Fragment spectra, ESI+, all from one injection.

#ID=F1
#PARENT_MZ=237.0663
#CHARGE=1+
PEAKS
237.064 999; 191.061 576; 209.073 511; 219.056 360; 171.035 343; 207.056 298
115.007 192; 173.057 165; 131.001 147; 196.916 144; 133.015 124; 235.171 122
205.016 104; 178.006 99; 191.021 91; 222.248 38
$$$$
The ion is C14H9N2O2+. Confidence 0.93. Elutes at 1.0 min.
Annotated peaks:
  191.061: C13H7N2+
  207.056: C13H7N2O+
  209.073: C13H9N2O+
  237.064: C14H9N2O2+ precursor

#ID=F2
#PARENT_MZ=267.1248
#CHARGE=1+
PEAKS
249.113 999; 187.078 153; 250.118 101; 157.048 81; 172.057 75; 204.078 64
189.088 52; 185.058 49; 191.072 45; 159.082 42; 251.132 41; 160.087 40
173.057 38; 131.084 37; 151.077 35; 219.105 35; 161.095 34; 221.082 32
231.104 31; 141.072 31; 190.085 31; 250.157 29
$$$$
C14H19O5+; most likely C14H18O5 as [M+H]+. No structure assigned. Confidence 0.92. Elutes at 2.7 min.
Annotated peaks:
  157.048: C7H9O4+
  159.082: C11H11O+
  185.058: C12H9O2+
  191.072: C11H11O3+
  249.113: C14H17O4+

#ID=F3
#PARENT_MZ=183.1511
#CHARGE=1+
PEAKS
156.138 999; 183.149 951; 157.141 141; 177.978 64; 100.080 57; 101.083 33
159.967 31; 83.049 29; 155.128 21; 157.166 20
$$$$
C10H19N2O+; most likely C10H18N2O as [M+H]+. No structure assigned. Confidence 0.97. Elutes at 3.2 min.
Annotated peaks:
  156.138: C9H18NO+
  183.149: C10H19N2O+ precursor

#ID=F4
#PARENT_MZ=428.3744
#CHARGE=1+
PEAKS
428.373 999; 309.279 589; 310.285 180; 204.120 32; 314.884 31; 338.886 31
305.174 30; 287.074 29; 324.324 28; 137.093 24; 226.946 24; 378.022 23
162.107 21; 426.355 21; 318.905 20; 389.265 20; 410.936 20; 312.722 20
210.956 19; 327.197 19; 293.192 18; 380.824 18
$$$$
The ion is C25H50NO4+. Confidence 0.91. Elutes at 6.2 min.
Annotated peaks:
  309.279: C20H37O2+
  324.324: C21H42NO+
  428.373: C25H50NO4+ precursor

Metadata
Organism or sample type: Homo sapiens
Instrument: maXis
Material: facial skin swab
Extract: ethanol-water 1:1
Method: C18 reverse phase, ESI positive, maXis
Clinical group: healthy
Project: Shiseido skin samples
